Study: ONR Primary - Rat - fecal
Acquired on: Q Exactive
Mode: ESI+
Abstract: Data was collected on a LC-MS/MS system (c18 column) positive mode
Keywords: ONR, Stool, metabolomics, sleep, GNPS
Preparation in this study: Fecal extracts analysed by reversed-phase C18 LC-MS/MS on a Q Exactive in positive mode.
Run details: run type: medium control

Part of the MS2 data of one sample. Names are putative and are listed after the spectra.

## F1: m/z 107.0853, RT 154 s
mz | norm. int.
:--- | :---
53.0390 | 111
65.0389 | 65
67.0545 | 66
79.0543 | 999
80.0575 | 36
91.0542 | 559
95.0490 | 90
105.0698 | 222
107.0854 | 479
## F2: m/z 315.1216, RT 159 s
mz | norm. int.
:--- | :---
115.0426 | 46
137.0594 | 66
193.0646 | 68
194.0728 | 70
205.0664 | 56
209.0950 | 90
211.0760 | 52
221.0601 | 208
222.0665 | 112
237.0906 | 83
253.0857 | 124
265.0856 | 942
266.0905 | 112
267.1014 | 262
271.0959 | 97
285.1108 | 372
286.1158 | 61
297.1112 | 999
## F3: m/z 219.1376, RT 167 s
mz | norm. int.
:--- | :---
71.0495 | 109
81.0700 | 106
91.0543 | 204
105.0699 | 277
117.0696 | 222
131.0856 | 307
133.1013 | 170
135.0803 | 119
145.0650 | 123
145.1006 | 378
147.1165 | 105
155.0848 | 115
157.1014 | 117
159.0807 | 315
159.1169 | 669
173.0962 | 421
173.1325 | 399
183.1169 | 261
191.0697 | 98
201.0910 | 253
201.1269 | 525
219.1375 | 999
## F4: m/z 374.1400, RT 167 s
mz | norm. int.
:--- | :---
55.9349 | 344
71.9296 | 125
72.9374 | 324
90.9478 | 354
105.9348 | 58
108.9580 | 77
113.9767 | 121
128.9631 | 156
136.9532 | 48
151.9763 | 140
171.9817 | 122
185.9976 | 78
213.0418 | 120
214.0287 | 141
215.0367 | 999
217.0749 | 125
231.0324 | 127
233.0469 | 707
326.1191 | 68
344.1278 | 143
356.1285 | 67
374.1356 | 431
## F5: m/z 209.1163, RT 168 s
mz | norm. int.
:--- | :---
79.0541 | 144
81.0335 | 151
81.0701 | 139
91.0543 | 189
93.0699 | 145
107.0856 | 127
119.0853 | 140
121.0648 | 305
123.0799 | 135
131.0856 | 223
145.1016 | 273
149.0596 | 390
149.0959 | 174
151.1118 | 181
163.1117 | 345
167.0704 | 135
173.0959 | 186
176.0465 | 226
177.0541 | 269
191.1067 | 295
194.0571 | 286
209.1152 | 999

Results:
F1 (107.0853): The ion is C8H11+.
Fragment ions: m/z 107.0854 precursor; m/z 91.0542 C7H7+; m/z 79.0543 C6H7+; m/z 67.0545 C5H7+; m/z 65.0389 C5H5+; m/z 53.0390 C4H5+
F2 (315.1216): The ion is C18H19O5+.
Fragment ions: m/z 297.1112 C18H17O4+; m/z 271.0959 C16H15O4+; m/z 267.1014 C17H15O3+; m/z 265.0856 C17H13O3+; m/z 253.0857 C16H13O3+; m/z 237.0906 C16H13O2+; m/z 222.0665 C15H10O2+•; m/z 221.0601 C15H9O2+; m/z 211.0760 C14H11O2+; m/z 209.0950 C15H13O+; m/z 193.0646 C14H9O+; m/z 137.0594 C8H9O2+
F3 (219.1376): The ion is C14H19O2+.
Fragment ions: m/z 219.1375 precursor; m/z 201.1269 C14H17O+; m/z 183.1169 C14H15+; m/z 173.1325 C13H17+; m/z 173.0962 C12H13O+; m/z 159.1169 C12H15+; m/z 159.0807 C11H11O+; m/z 157.1014 C12H13+; m/z 155.0848 C12H11+; m/z 147.1165 C11H15+; m/z 145.1006 C11H13+; m/z 145.0650 C10H9O+; m/z 135.0803 C9H11O+; m/z 133.1013 C10H13+; m/z 131.0856 C10H11+; m/z 117.0696 C9H9+; m/z 105.0699 C8H9+; m/z 91.0543 C7H7+; m/z 81.0700 C6H9+; m/z 71.0495 C4H7O+
F4 (374.1400): Not annotated.
F5 (209.1163): The ion is C12H17O3+.
Fragment ions: m/z 209.1152 precursor; m/z 191.1067 C12H15O2+; m/z 173.0959 C12H13O+; m/z 167.0704 C9H11O3+; m/z 163.1117 C11H15O+; m/z 151.1118 C10H15O+; m/z 149.0959 C10H13O+; m/z 149.0596 C9H9O2+; m/z 145.1016 C11H13+; m/z 131.0856 C10H11+; m/z 123.0799 C8H11O+; m/z 121.0648 C8H9O+; m/z 119.0853 C9H11+; m/z 107.0856 C8H11+; m/z 93.0699 C7H9+; m/z 91.0543 C7H7+; m/z 81.0701 C6H9+; m/z 81.0335 C5H5O+; m/z 79.0541 C6H7+
